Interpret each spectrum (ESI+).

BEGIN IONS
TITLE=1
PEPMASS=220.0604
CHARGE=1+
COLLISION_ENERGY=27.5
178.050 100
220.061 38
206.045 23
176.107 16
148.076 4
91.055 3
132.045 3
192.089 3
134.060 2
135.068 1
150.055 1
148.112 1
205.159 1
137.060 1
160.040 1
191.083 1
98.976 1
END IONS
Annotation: Ion C11H10NO4+, likely [M+H]+ of C11H9NO4; structure open.
Assigned peaks: 148.076: C9H10NO+ loss of C2O3; 178.050: C9H8NO3+ loss of C2H2O; 206.045: C10H8NO4+ loss of CH2; 220.061: C11H10NO4+ precursor

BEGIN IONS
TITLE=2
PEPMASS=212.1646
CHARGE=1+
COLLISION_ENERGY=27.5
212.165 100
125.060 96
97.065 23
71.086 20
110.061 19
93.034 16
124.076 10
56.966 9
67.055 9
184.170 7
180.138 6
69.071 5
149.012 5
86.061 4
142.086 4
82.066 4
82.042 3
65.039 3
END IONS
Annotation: Ion C12H22NO2+, likely [M+H]+ of C12H21NO2; structure open.
Assigned peaks: 67.055: C5H7+; 69.071: C5H9+; 71.086: C5H11+; 93.034: C6H5O+; 97.065: C6H9O+; 110.061: C6H8NO+; 124.076: C7H10NO+ loss of C5H12O; 125.060: C7H9O2+ loss of C5H13N; 180.138: C11H18NO+ loss of CH4O; 184.170: C11H22NO+ loss of CO; 212.165: C12H22NO2+ precursor

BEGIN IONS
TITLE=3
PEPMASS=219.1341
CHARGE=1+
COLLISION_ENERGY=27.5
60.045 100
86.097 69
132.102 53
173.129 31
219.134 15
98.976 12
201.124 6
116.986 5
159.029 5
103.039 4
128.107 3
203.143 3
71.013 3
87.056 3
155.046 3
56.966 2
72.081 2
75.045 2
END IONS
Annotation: Level 2: Serylleucine | C9H18N2O4 | [M+H]+ | N(C(=O)C(N)CO)C(CC(C)C)C(=O)O Stereochemistry is not determined. Class: Organic acids and derivatives > Carboxylic acids and derivatives.
Assigned peaks: 60.045: C2H6NO+; 72.081: C4H10N+; 86.097: C5H12N+; 87.056: C3H7N2O+; 128.107: C7H14NO+ loss of C2H5NO3; 132.102: C6H14NO2+ loss of C3H5NO2; 173.129: C8H17N2O2+ loss of CH2O2; 201.124: C9H17N2O3+ loss of H2O; 219.134: C9H19N2O4+ precursor

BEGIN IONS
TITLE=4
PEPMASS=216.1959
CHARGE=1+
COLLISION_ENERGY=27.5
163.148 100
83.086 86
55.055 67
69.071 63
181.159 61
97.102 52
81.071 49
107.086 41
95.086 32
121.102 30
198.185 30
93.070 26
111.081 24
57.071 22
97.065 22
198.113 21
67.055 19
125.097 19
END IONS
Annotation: Composition C12H26NO2+; not identified further.
Assigned peaks: 55.055: C4H7+; 57.071: C4H9+; 67.055: C5H7+; 69.071: C5H9+; 81.071: C6H9+; 83.086: C6H11+; 93.070: C7H9+; 95.086: C7H11+; 97.065: C6H9O+; 97.102: C7H13+; 107.086: C8H11+; 111.081: C7H11O+; 121.102: C9H13+ loss of C3H13NO2; 163.148: C12H19+ loss of 2 H2O + NH3; 181.159: C12H21O+ loss of H2O + NH3; 198.185: C12H24NO+ loss of H2O
Structure candidates for C12H25NO2 [M+H]+, most likely first: 12-hydroxydodecanamide, NC(=O)CCCCCCCCCCCO 0.15; 3-hydroxydodecanamide, CCCCCCCCCC(O)CC(N)=O 0.07; other 0.78

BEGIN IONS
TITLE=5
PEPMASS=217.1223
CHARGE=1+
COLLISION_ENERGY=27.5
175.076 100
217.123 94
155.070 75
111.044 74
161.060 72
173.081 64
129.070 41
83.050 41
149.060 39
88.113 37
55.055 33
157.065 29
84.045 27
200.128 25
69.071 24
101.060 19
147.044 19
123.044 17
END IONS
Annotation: Composition C14H17O2+; not identified further.
Assigned peaks: 55.055: C4H7+; 69.071: C5H9+; 83.050: C5H7O+; 101.060: C5H9O2+; 111.044: C6H7O2+; 123.044: C7H7O2+ loss of C7H10; 129.070: C10H9+ loss of C4H8O2; 147.044: C9H7O2+ loss of C5H10; 149.060: C9H9O2+ loss of C5H8; 157.065: C11H9O+ loss of C3H8O; 161.060: C10H9O2+ loss of C4H8; 175.076: C11H11O2+ loss of C3H6; 217.123: C14H17O2+ precursor

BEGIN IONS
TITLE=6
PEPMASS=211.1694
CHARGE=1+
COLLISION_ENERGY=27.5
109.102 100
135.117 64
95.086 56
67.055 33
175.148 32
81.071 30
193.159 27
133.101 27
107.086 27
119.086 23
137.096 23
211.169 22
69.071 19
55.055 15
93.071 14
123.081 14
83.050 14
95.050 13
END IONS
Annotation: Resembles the [M+H-H2O]+ spectrum of 12-Hydroxy lauric acid (O=C(O)CCCCCCCCCCCO, m/z 199.1693); the precursor differs by +C. Ion formula C13H23O2+. The link is tentative.
Assigned peaks: 55.055: C4H7+; 67.055: C5H7+; 69.071: C5H9+; 81.071: C6H9+; 83.050: C5H7O+; 93.071: C7H9+; 95.050: C6H7O+; 95.086: C7H11+; 107.086: C8H11+; 109.102: C8H13+; 123.081: C8H11O+ loss of C5H12O; 133.101: C10H13+ loss of C3H10O2; 135.117: C10H15+ loss of C3H8O2; 137.096: C9H13O+ loss of C4H10O; 175.148: C13H19+ loss of 2 H2O; 193.159: C13H21O+ loss of H2O; 211.169: C13H23O2+ precursor

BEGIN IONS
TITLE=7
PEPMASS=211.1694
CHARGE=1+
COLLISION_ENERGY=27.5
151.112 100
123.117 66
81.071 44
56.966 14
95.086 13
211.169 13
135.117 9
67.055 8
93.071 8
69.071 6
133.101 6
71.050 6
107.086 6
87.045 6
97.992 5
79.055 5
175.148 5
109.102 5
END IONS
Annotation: Composition C13H23O2+; not identified further.
Assigned peaks: 67.055: C5H7+; 69.071: C5H9+; 71.050: C4H7O+; 79.055: C6H7+; 81.071: C6H9+; 87.045: C4H7O2+; 93.071: C7H9+; 95.086: C7H11+; 107.086: C8H11+; 109.102: C8H13+; 123.117: C9H15+ loss of C4H8O2; 133.101: C10H13+ loss of C3H10O2; 135.117: C10H15+ loss of C3H8O2; 151.112: C10H15O+ loss of C3H8O; 175.148: C13H19+ loss of 2 H2O; 211.169: C13H23O2+ precursor

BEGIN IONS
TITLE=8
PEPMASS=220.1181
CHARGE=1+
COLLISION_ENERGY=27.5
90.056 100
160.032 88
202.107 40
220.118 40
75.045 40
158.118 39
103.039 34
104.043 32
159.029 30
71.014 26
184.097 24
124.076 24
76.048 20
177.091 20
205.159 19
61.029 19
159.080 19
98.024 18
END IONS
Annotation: Ion C9H18NO5+, likely [M+H]+ of C9H17NO5; structure open.
Assigned peaks: 61.029: C2H5O2+; 71.014: C3H3O2+; 75.045: C3H7O2+; 90.056: C3H8NO2+; 98.024: C4H4NO2+; 103.039: C4H7O3+; 124.076: C7H10NO+ loss of C2H8O4; 158.118: C8H16NO2+ loss of CH2O3; 184.097: C9H14NO3+ loss of 2 H2O; 202.107: C9H16NO4+ loss of H2O; 220.118: C9H18NO5+ precursor
Structure candidates for C9H17NO5 [M+H]+, most likely first: pantothenic acid, CC(C)(CO)C(O)C(=O)NCCC(=O)O 0.25; other 0.75

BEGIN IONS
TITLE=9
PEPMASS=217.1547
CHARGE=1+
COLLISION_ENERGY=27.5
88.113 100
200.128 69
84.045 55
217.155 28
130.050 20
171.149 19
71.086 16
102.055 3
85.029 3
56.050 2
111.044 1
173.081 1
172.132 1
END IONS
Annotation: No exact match. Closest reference: Theanine, CCN=C(O)CCC(N)C(=O)O ([M+H]+ 175.1077), shifted by +42.0470 (+C3H6). Ion C10H21N2O3+, neutral C10H20N2O3. The scaffold is a hypothesis.
Assigned peaks: 56.050: C3H6N+; 84.045: C4H6NO+; 85.029: C4H5O2+; 88.113: C5H14N+; 130.050: C5H8NO3+ loss of C5H13N; 171.149: C9H19N2O+ loss of CH2O2; 200.128: C10H18NO3+ loss of NH3; 217.155: C10H21N2O3+ precursor

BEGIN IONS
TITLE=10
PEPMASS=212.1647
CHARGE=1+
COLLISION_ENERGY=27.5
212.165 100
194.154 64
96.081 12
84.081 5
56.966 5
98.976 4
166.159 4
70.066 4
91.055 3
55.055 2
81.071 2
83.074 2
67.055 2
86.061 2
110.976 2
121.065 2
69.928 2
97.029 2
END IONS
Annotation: Composition C12H22NO2+; not identified further.
Assigned peaks: 70.066: C4H8N+; 84.081: C5H10N+; 91.055: C7H7+; 96.081: C6H10N+; 166.159: C11H20N+ loss of CH2O2; 194.154: C12H20NO+ loss of H2O; 212.165: C12H22NO2+ precursor

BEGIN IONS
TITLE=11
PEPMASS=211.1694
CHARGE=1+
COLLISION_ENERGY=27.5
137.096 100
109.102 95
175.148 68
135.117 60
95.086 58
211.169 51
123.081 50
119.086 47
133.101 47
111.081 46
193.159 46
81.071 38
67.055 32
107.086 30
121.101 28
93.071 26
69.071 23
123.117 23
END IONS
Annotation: Composition C13H23O2+; not identified further.
Assigned peaks: 67.055: C5H7+; 69.071: C5H9+; 81.071: C6H9+; 93.071: C7H9+; 95.086: C7H11+; 107.086: C8H11+; 109.102: C8H13+; 111.081: C7H11O+; 121.101: C9H13+ loss of C4H10O2; 123.081: C8H11O+ loss of C5H12O; 123.117: C9H15+ loss of C4H8O2; 133.101: C10H13+ loss of C3H10O2; 135.117: C10H15+ loss of C3H8O2; 137.096: C9H13O+ loss of C4H10O; 175.148: C13H19+ loss of 2 H2O; 193.159: C13H21O+ loss of H2O; 211.169: C13H23O2+ precursor

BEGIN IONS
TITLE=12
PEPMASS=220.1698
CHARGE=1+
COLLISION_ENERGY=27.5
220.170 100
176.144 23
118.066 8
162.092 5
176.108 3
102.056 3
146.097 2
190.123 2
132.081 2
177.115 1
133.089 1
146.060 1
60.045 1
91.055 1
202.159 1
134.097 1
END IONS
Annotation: Ion C14H22NO+, likely [M+H]+ of C14H21NO; structure open.
Assigned peaks: 118.066: C8H8N+; 132.081: C9H10N+ loss of C5H12O; 146.097: C10H12N+ loss of C4H10O; 162.092: C10H12NO+ loss of C4H10; 176.108: C11H14NO+ loss of C3H8; 176.144: C12H18N+ loss of C2H4O; 190.123: C12H16NO+ loss of C2H6; 220.170: C14H22NO+ precursor
Structure candidates for C14H21NO [M+H]+, most likely first: 4-(4-butylphenyl)morpholine, CCCCc1ccc(N2CCOCC2)cc1 0.14; 4-[4-(2-methylpropyl)phenyl]morpholine, CC(C)Cc1ccc(N2CCOCC2)cc1 0.05; 4-[3-(2-methylpropyl)phenyl]morpholine, CC(C)Cc1cccc(N2CCOCC2)c1 0.04; other 0.77

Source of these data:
Source given for the study: Erythrina variegata
MS platform: Q Exactive
Title: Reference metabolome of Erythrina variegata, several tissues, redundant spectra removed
